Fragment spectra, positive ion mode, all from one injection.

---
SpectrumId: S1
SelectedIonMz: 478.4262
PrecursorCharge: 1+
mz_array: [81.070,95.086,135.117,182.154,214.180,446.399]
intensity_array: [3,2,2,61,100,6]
assignment: [null,null,null,"C11H20NO+","C12H24NO2+","C29H52NO2+ (CH4O lost)"]
ID: Ion C30H56NO3+, likely [M+H]+ of C30H55NO3; structure open. Confidence 0.95. Retention 754 s.

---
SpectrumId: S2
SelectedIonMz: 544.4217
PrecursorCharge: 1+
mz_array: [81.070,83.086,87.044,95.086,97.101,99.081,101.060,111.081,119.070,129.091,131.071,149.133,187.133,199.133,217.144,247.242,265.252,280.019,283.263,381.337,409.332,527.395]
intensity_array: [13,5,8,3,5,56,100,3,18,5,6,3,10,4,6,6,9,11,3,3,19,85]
assignment: ["C6H9+","C6H11+","C4H7O2+",null,"C7H13+","C6H11O+","C5H9O2+",null,"C5H11O3+","C7H13O2+","C6H11O3+",null,"C10H19O3+",null,"C11H21O4+","C18H31+","C18H33O+",null,null,null,"C25H45O4+ (C5H13NO3 lost)","C30H55O7+ (NH3 lost)"]
ID: Ion C30H58NO7+, likely [M+NH4]+ of C30H54O7; structure open. Confidence 0.97. Retention 756 s.

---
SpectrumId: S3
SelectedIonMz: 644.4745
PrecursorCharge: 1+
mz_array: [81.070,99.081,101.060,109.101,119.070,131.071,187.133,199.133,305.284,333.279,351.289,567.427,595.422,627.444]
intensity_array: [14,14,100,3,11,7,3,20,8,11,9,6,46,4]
assignment: ["C6H9+","C6H11O+","C5H9O2+",null,"C5H11O3+","C6H11O3+",null,"C11H19O3+","C21H37O+","C22H37O2+","C22H39O3+","C33H59O7+ (C2H7NO2 lost)","C34H59O8+ (CH7NO lost)",null]
ID: Ion C35H66NO9+, likely [M+NH4]+ of C35H62O9; structure open. Confidence 0.97. Retention 757 s.

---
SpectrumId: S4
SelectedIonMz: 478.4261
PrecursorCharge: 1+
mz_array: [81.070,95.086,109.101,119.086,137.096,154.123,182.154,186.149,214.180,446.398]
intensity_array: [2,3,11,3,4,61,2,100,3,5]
assignment: [null,null,"C8H13+",null,null,"C9H16NO+",null,"C10H20NO2+",null,null]
ID: Ion C30H56NO3+, likely [M+H]+ of C30H55NO3; structure open. Confidence 0.88. Retention 761 s.
Chance of each structure for C30H55NO3 [M+H]+: CCCCCCCCC=CCCCCCCCCCC(=O)NCC1(CC(=O)OC)CCCCC1 (in silico): 0.14; none of these: 0.86

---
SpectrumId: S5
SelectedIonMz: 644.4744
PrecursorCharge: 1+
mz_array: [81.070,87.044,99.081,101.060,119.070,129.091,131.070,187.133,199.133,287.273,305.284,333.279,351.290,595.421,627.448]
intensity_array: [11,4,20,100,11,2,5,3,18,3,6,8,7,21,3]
assignment: ["C6H9+","C4H7O2+","C6H11O+","C5H9O2+","C5H11O3+",null,"C6H11O3+",null,"C11H19O3+",null,"C21H37O+","C22H37O2+","C22H39O3+","C34H59O8+ (CH7NO lost)",null]
ID: Ion C35H66NO9+, likely [M+NH4]+ of C35H62O9; structure open. Confidence 0.97. Retention 763 s.

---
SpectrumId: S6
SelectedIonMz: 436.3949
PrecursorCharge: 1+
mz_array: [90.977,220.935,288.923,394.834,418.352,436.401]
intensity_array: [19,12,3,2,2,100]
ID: Unknown. Retention 785 s.

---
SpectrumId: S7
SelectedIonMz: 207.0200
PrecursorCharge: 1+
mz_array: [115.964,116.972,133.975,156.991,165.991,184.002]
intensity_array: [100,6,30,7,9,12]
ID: No annotation. Retention 786 s.

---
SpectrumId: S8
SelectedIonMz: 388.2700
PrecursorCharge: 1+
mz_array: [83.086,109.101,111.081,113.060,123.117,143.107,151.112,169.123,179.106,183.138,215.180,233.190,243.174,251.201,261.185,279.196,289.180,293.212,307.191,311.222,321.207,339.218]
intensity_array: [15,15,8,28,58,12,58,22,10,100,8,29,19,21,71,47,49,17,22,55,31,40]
assignment: ["C6H11+","C8H13+","C7H11O+","C6H9O2+","C9H15+","C8H15O2+","C10H15O+","C10H17O2+","C11H15O2+","C11H19O2+",null,null,"C17H23O+ (C3H15NO5 lost)","C16H27O2+ (C4H11NO4 lost)","C17H25O2+ (C3H13NO4 lost)","C17H27O3+ (C3H11NO3 lost)","C18H25O3+ (C2H13NO3 lost)","C18H29O3+ (C2H9NO3 lost)","C18H27O4+ (C2H11NO2 lost)","C18H31O4+ (C2H7NO2 lost)","C19H29O4+ (CH9NO2 lost)","C19H31O5+ (CH7NO lost)"]
ID: Ion formula C20H38NO6+; adduct and structure open. Confidence 0.99. Retention 788 s.

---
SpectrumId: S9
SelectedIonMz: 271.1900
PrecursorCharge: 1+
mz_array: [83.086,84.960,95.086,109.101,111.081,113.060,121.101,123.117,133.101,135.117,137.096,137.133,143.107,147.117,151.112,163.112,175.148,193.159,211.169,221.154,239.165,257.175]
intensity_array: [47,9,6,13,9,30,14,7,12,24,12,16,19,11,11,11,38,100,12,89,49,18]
assignment: ["C6H11+ (C9H16O4 lost)",null,"C7H11+ (C8H16O4 lost)","C8H13+ (C7H14O4 lost)","C7H11O+ (C8H16O3 lost)","C6H9O2+ (C9H18O2 lost)","C9H13+ (C6H14O4 lost)","C9H15+ (C6H12O4 lost)","C10H13+ (C5H14O4 lost)","C10H15+ (C5H12O4 lost)","C9H13O+ (C6H14O3 lost)","C10H17+ (C5H10O4 lost)","C8H15O2+ (C7H12O2 lost)","C11H15+ (C4H12O4 lost)","C10H15O+ (C5H12O3 lost)",null,"C13H19+ (C2H8O4 lost)","C13H21O+ (C2H6O3 lost)","C13H23O2+ (C2H4O2 lost)","C14H21O2+ (CH6O2 lost)","C14H23O3+ (CH4O lost)","C14H25O4+ (CH2 lost)"]
ID: Ion C15H27O4+, likely [M+H]+ of C15H26O4; structure open. Confidence 0.98. Retention 790 s.

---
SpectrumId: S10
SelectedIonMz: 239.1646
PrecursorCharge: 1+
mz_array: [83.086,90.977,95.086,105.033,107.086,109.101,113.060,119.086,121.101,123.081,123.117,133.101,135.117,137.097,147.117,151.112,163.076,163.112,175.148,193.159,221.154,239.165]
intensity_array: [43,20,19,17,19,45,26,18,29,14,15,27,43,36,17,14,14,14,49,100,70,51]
assignment: ["C6H11+ (C8H12O3 lost)",null,"C7H11+ (C7H12O3 lost)",null,"C8H11+ (C6H12O3 lost)","C8H13+ (C6H10O3 lost)","C6H9O2+ (C8H14O lost)","C9H11+ (C5H12O3 lost)","C9H13+ (C5H10O3 lost)","C8H11O+ (C6H12O2 lost)","C9H15+ (C5H8O3 lost)","C10H13+ (C4H10O3 lost)","C10H15+ (C4H8O3 lost)","C9H13O+ (C5H10O2 lost)","C11H15+ (C3H8O3 lost)","C10H15O+ (C4H8O2 lost)",null,"C11H15O+ (C3H8O2 lost)",null,"C13H21O+ (CH2O2 lost)","C14H21O2+ (H2O lost)","C14H23O3+ (precursor)"]
ID: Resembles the [M+H-H2O]+ spectrum of 5-(6-Methyl-6-hydroxyheptyl)furan-2(5H)-one (CC(C)(O)CCCCCC1C=CC(=O)O1, m/z 195.1380); the precursor differs by +C2H4O. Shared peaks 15, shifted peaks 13. That gives C14H23O3+. The formula is firmer than the structure. Retention 797 s.

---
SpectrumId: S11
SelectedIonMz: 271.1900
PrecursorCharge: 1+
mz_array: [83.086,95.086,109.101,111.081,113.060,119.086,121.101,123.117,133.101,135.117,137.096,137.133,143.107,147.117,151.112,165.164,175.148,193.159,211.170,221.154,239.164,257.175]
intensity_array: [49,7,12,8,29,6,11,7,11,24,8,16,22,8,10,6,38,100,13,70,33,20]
assignment: ["C6H11+ (C9H16O4 lost)","C7H11+ (C8H16O4 lost)","C8H13+ (C7H14O4 lost)","C7H11O+ (C8H16O3 lost)","C6H9O2+ (C9H18O2 lost)","C9H11+ (C6H16O4 lost)","C9H13+ (C6H14O4 lost)","C9H15+ (C6H12O4 lost)","C10H13+ (C5H14O4 lost)","C10H15+ (C5H12O4 lost)","C9H13O+ (C6H14O3 lost)","C10H17+ (C5H10O4 lost)","C8H15O2+ (C7H12O2 lost)","C11H15+ (C4H12O4 lost)","C10H15O+ (C5H12O3 lost)","C12H21+ (C3H6O4 lost)","C13H19+ (C2H8O4 lost)","C13H21O+ (C2H6O3 lost)","C13H23O2+ (C2H4O2 lost)","C14H21O2+ (CH6O2 lost)","C14H23O3+ (CH4O lost)","C14H25O4+ (CH2 lost)"]
ID: Ion C15H27O4+, likely [M+H]+ of C15H26O4; structure open. Confidence 0.98. Retention 801 s.

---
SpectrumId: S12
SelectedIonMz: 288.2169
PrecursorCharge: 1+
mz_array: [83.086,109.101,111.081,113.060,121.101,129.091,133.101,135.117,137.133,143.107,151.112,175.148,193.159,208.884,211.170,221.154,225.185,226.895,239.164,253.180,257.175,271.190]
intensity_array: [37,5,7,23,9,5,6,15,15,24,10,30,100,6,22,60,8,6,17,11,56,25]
assignment: ["C6H11+","C8H13+ (C7H17NO4 lost)","C7H11O+ (C8H19NO3 lost)","C6H9O2+ (C9H21NO2 lost)","C9H13+ (C6H17NO4 lost)","C7H13O2+ (C8H17NO2 lost)","C10H13+ (C5H17NO4 lost)","C10H15+ (C5H15NO4 lost)","C10H17+ (C5H13NO4 lost)","C8H15O2+ (C7H15NO2 lost)","C10H15O+ (C5H15NO3 lost)","C13H19+ (C2H11NO4 lost)","C13H21O+ (C2H9NO3 lost)",null,"C13H23O2+ (C2H7NO2 lost)","C14H21O2+ (CH9NO2 lost)","C14H25O2+ (CH5NO2 lost)",null,"C14H23O3+ (CH7NO lost)","C15H25O3+ (H2O + NH3 lost)","C14H25O4+ (CH5N lost)","C15H27O4+ (NH3 lost)"]
ID: Ion formula C15H30NO4+; adduct and structure open. Confidence 1.00. Retention 803 s.

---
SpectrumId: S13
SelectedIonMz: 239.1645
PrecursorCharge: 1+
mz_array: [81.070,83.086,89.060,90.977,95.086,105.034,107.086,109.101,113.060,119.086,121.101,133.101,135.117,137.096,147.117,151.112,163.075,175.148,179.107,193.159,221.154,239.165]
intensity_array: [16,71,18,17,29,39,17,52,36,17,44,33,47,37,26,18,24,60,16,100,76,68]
assignment: ["C6H9+ (C8H14O3 lost)","C6H11+ (C8H12O3 lost)",null,null,"C7H11+ (C7H12O3 lost)","C7H5O+ (C7H18O2 lost)","C8H11+ (C6H12O3 lost)","C8H13+ (C6H10O3 lost)","C6H9O2+ (C8H14O lost)","C9H11+ (C5H12O3 lost)","C9H13+ (C5H10O3 lost)","C10H13+ (C4H10O3 lost)","C10H15+ (C4H8O3 lost)","C9H13O+ (C5H10O2 lost)","C11H15+ (C3H8O3 lost)","C10H15O+ (C4H8O2 lost)",null,"C13H19+ (CH2O2 + H2O lost)","C11H15O2+ (C3H8O lost)","C13H21O+ (CH2O2 lost)","C14H21O2+ (H2O lost)","C14H23O3+ (precursor)"]
ID: Ion formula C14H23O3+; adduct and structure open. Confidence 1.00. Retention 803 s.

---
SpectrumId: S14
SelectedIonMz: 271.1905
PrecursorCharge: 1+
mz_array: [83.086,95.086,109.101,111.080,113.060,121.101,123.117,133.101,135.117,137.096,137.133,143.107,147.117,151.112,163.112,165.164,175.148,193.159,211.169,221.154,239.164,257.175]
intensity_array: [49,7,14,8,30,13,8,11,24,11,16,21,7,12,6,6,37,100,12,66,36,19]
assignment: ["C6H11+ (C9H16O4 lost)","C7H11+ (C8H16O4 lost)","C8H13+ (C7H14O4 lost)","C7H11O+ (C8H16O3 lost)","C6H9O2+ (C9H18O2 lost)","C9H13+ (C6H14O4 lost)","C9H15+ (C6H12O4 lost)","C10H13+ (C5H14O4 lost)","C10H15+ (C5H12O4 lost)","C9H13O+ (C6H14O3 lost)","C10H17+ (C5H10O4 lost)","C8H15O2+ (C7H12O2 lost)","C11H15+ (C4H12O4 lost)","C10H15O+ (C5H12O3 lost)",null,"C12H21+ (C3H6O4 lost)","C13H19+ (C2H8O4 lost)","C13H21O+ (C2H6O3 lost)","C13H23O2+ (C2H4O2 lost)","C14H21O2+ (CH6O2 lost)","C14H23O3+ (CH4O lost)","C14H25O4+ (CH2 lost)"]
ID: Ion formula C15H27O4+; adduct and structure open. Confidence 1.00. Retention 806 s.

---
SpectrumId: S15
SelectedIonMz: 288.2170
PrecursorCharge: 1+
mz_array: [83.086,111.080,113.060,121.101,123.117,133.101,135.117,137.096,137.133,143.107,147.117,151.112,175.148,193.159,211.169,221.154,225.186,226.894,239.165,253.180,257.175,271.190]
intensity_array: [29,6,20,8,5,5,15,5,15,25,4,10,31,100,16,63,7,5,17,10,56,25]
assignment: ["C6H11+","C7H11O+ (C8H19NO3 lost)","C6H9O2+ (C9H21NO2 lost)","C9H13+ (C6H17NO4 lost)","C9H15+ (C6H15NO4 lost)","C10H13+ (C5H17NO4 lost)","C10H15+ (C5H15NO4 lost)","C9H13O+ (C6H17NO3 lost)","C10H17+ (C5H13NO4 lost)","C8H15O2+ (C7H15NO2 lost)",null,"C10H15O+ (C5H15NO3 lost)","C13H19+ (C2H11NO4 lost)","C13H21O+ (C2H9NO3 lost)","C13H23O2+ (C2H7NO2 lost)","C14H21O2+ (CH9NO2 lost)","C14H25O2+ (CH5NO2 lost)",null,"C14H23O3+ (CH7NO lost)","C15H25O3+ (H2O + NH3 lost)","C14H25O4+ (CH5N lost)","C15H27O4+ (NH3 lost)"]
ID: Ion formula C15H30NO4+; adduct and structure open. Confidence 1.00. Retention 808 s.

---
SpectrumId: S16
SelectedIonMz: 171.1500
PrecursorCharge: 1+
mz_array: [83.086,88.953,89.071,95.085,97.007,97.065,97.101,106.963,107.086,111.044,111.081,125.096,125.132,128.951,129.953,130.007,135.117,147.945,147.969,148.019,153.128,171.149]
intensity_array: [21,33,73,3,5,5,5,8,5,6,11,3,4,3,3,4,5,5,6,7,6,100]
assignment: ["C6H11+ (C3H8N2O lost)",null,"C3H9N2O+ (C6H10 lost)","C7H11+ (C2H8N2O lost)",null,"C6H9O+ (C3H10N2 lost)","C7H13+ (C2H6N2O lost)",null,"C8H11+ (CH8N2O lost)",null,"C7H11O+ (C2H8N2 lost)","C8H13O+ (CH6N2 lost)",null,null,null,null,null,null,null,null,null,"C9H19N2O+ (precursor)"]
ID: Ion C9H19N2O+, likely [M+H]+ of C9H18N2O; structure open. Confidence 0.94. Retention 809 s.

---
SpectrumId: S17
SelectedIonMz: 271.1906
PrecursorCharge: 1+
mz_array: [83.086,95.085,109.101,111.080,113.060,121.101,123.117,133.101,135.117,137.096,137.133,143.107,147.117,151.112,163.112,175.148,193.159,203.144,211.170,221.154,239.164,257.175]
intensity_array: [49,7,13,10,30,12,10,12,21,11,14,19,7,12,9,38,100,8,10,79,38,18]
assignment: ["C6H11+ (C9H16O4 lost)","C7H11+ (C8H16O4 lost)","C8H13+ (C7H14O4 lost)","C7H11O+ (C8H16O3 lost)","C6H9O2+ (C9H18O2 lost)","C9H13+ (C6H14O4 lost)","C9H15+ (C6H12O4 lost)","C10H13+ (C5H14O4 lost)","C10H15+ (C5H12O4 lost)","C9H13O+ (C6H14O3 lost)","C10H17+ (C5H10O4 lost)","C8H15O2+ (C7H12O2 lost)","C11H15+ (C4H12O4 lost)","C10H15O+ (C5H12O3 lost)",null,"C13H19+ (C2H8O4 lost)","C13H21O+ (C2H6O3 lost)","C14H19O+ (CH8O3 lost)","C13H23O2+ (C2H4O2 lost)","C14H21O2+ (CH6O2 lost)","C14H23O3+ (CH4O lost)","C14H25O4+ (CH2 lost)"]
ID: Ion formula C15H27O4+; adduct and structure open. Confidence 1.00. Retention 812 s.

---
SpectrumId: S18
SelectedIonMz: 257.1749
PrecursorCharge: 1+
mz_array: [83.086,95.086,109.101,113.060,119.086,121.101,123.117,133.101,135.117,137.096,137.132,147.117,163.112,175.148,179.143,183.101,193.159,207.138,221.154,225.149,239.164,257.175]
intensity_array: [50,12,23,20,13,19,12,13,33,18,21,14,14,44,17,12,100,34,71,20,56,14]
assignment: ["C6H11+ (C8H14O4 lost)","C7H11+ (C7H14O4 lost)","C8H13+ (C6H12O4 lost)","C6H9O2+ (C8H16O2 lost)","C9H11+ (C5H14O4 lost)","C9H13+ (C5H12O4 lost)","C9H15+ (C5H10O4 lost)","C10H13+ (C4H12O4 lost)","C10H15+ (C4H10O4 lost)","C9H13O+ (C5H12O3 lost)","C10H17+ (C4H8O4 lost)","C11H15+ (C3H10O4 lost)","C11H15O+ (C3H10O3 lost)","C13H19+ (CH6O4 lost)","C12H19O+ (C2H6O3 lost)","C10H15O3+ (C4H10O lost)","C13H21O+ (CH2O2 + H2O lost)","C13H19O2+ (CH6O2 lost)","C14H21O2+ (2 H2O lost)","C13H21O3+ (CH4O lost)","C14H23O3+ (H2O lost)","C14H25O4+ (precursor)"]
ID: Ion formula C14H25O4+; adduct and structure open. Confidence 1.00. Retention 813 s.

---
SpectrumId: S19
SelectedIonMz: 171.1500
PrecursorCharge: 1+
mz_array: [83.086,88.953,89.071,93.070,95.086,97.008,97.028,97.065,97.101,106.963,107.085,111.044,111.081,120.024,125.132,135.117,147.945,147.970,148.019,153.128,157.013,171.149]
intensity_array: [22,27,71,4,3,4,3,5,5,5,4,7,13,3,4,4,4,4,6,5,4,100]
assignment: ["C6H11+ (C3H8N2O lost)",null,"C3H9N2O+ (C6H10 lost)","C7H9+ (C2H10N2O lost)","C7H11+ (C2H8N2O lost)",null,null,"C6H9O+ (C3H10N2 lost)","C7H13+ (C2H6N2O lost)",null,"C8H11+ (CH8N2O lost)",null,"C7H11O+ (C2H8N2 lost)",null,null,null,null,null,null,null,null,"C9H19N2O+ (precursor)"]
ID: Ion C9H19N2O+, likely [M+H]+ of C9H18N2O; structure open. Confidence 0.95. Retention 814 s.

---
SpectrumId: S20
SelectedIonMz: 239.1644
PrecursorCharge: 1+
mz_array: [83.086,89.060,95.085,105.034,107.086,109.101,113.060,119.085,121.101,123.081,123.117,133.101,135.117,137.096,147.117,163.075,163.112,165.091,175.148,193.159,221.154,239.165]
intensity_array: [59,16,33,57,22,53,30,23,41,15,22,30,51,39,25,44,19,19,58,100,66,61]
assignment: ["C6H11+ (C8H12O3 lost)",null,"C7H11+ (C7H12O3 lost)","C7H5O+ (C7H18O2 lost)","C8H11+ (C6H12O3 lost)","C8H13+ (C6H10O3 lost)","C6H9O2+ (C8H14O lost)","C9H11+ (C5H12O3 lost)","C9H13+ (C5H10O3 lost)","C8H11O+ (C6H12O2 lost)","C9H15+ (C5H8O3 lost)","C10H13+ (C4H10O3 lost)","C10H15+ (C4H8O3 lost)","C9H13O+ (C5H10O2 lost)","C11H15+ (C3H8O3 lost)",null,"C11H15O+ (C3H8O2 lost)","C10H13O2+ (C4H10O lost)","C13H19+ (CH2O2 + H2O lost)","C13H21O+ (CH2O2 lost)","C14H21O2+ (H2O lost)","C14H23O3+ (precursor)"]
ID: Ion formula C14H23O3+; adduct and structure open. Confidence 1.00. Co-elutes with S17, which gives this ion as a fragment: possibly formed in the source. Retention 814 s.

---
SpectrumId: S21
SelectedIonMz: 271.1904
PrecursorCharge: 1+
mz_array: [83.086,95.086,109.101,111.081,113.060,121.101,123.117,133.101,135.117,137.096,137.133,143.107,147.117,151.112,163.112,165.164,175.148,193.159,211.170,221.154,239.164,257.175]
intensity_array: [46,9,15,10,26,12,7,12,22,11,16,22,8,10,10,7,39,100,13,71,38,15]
assignment: ["C6H11+ (C9H16O4 lost)","C7H11+ (C8H16O4 lost)","C8H13+ (C7H14O4 lost)","C7H11O+ (C8H16O3 lost)","C6H9O2+ (C9H18O2 lost)","C9H13+ (C6H14O4 lost)","C9H15+ (C6H12O4 lost)","C10H13+ (C5H14O4 lost)","C10H15+ (C5H12O4 lost)","C9H13O+ (C6H14O3 lost)","C10H17+ (C5H10O4 lost)","C8H15O2+ (C7H12O2 lost)","C11H15+ (C4H12O4 lost)","C10H15O+ (C5H12O3 lost)",null,"C12H21+ (C3H6O4 lost)","C13H19+ (C2H8O4 lost)","C13H21O+ (C2H6O3 lost)","C13H23O2+ (C2H4O2 lost)","C14H21O2+ (CH6O2 lost)","C14H23O3+ (CH4O lost)","C14H25O4+ (CH2 lost)"]
ID: Ion formula C15H27O4+; adduct and structure open. Confidence 1.00. Retention 817 s.

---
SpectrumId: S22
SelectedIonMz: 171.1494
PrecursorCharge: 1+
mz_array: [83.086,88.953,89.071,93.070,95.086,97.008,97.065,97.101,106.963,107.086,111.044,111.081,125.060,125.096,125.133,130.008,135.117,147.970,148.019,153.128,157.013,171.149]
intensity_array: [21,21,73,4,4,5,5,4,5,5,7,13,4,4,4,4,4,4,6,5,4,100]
assignment: ["C6H11+ (C3H8N2O lost)",null,"C3H9N2O+ (C6H10 lost)","C7H9+ (C2H10N2O lost)","C7H11+ (C2H8N2O lost)",null,"C6H9O+ (C3H10N2 lost)","C7H13+ (C2H6N2O lost)",null,"C8H11+ (CH8N2O lost)",null,"C7H11O+ (C2H8N2 lost)",null,"C8H13O+ (CH6N2 lost)",null,null,null,null,null,null,null,"C9H19N2O+ (precursor)"]
ID: Ion C9H19N2O+, likely [M+H]+ of C9H18N2O; structure open. Confidence 0.95. Retention 820 s.

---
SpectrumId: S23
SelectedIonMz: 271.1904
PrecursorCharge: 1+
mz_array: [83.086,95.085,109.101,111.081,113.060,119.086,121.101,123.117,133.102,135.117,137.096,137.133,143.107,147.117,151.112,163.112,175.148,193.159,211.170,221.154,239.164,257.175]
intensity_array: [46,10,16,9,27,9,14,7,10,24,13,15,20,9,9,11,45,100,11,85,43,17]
assignment: ["C6H11+ (C9H16O4 lost)","C7H11+ (C8H16O4 lost)","C8H13+ (C7H14O4 lost)","C7H11O+ (C8H16O3 lost)","C6H9O2+ (C9H18O2 lost)","C9H11+ (C6H16O4 lost)","C9H13+ (C6H14O4 lost)","C9H15+ (C6H12O4 lost)","C10H13+ (C5H14O4 lost)","C10H15+ (C5H12O4 lost)","C9H13O+ (C6H14O3 lost)","C10H17+ (C5H10O4 lost)","C8H15O2+ (C7H12O2 lost)","C11H15+ (C4H12O4 lost)","C10H15O+ (C5H12O3 lost)",null,"C13H19+ (C2H8O4 lost)","C13H21O+ (C2H6O3 lost)","C13H23O2+ (C2H4O2 lost)","C14H21O2+ (CH6O2 lost)","C14H23O3+ (CH4O lost)","C14H25O4+ (CH2 lost)"]
ID: Ion C15H27O4+, likely [M+H]+ of C15H26O4; structure open. Confidence 0.98. Retention 823 s.

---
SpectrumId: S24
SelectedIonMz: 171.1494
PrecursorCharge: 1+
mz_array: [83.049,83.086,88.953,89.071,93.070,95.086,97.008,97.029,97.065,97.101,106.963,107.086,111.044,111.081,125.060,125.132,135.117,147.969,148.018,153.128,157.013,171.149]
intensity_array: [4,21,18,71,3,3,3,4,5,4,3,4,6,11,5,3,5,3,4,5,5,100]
assignment: ["C5H7O+ (C4H12N2 lost)","C6H11+ (C3H8N2O lost)",null,"C3H9N2O+ (C6H10 lost)","C7H9+ (C2H10N2O lost)","C7H11+ (C2H8N2O lost)",null,null,"C6H9O+ (C3H10N2 lost)","C7H13+ (C2H6N2O lost)",null,"C8H11+ (CH8N2O lost)",null,"C7H11O+ (C2H8N2 lost)",null,null,null,null,null,null,null,"C9H19N2O+ (precursor)"]
ID: Ion C9H19N2O+, likely [M+H]+ of C9H18N2O; structure open. Confidence 0.95. Retention 825 s.

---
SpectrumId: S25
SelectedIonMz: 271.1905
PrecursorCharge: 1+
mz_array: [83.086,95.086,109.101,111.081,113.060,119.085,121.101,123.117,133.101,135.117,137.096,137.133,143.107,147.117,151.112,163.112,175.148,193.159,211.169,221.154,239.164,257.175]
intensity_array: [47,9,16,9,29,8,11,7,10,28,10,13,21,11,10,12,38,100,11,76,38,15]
assignment: ["C6H11+ (C9H16O4 lost)","C7H11+ (C8H16O4 lost)","C8H13+ (C7H14O4 lost)","C7H11O+ (C8H16O3 lost)","C6H9O2+ (C9H18O2 lost)","C9H11+ (C6H16O4 lost)","C9H13+ (C6H14O4 lost)","C9H15+ (C6H12O4 lost)","C10H13+ (C5H14O4 lost)","C10H15+ (C5H12O4 lost)","C9H13O+ (C6H14O3 lost)","C10H17+ (C5H10O4 lost)","C8H15O2+ (C7H12O2 lost)","C11H15+ (C4H12O4 lost)","C10H15O+ (C5H12O3 lost)",null,"C13H19+ (C2H8O4 lost)","C13H21O+ (C2H6O3 lost)","C13H23O2+ (C2H4O2 lost)","C14H21O2+ (CH6O2 lost)","C14H23O3+ (CH4O lost)","C14H25O4+ (CH2 lost)"]
ID: Ion C15H27O4+, likely [M+H]+ of C15H26O4; structure open. Confidence 0.98. Retention 828 s.

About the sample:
Source given for the study: environmental samples
MS platform: Q Exactive
Sample: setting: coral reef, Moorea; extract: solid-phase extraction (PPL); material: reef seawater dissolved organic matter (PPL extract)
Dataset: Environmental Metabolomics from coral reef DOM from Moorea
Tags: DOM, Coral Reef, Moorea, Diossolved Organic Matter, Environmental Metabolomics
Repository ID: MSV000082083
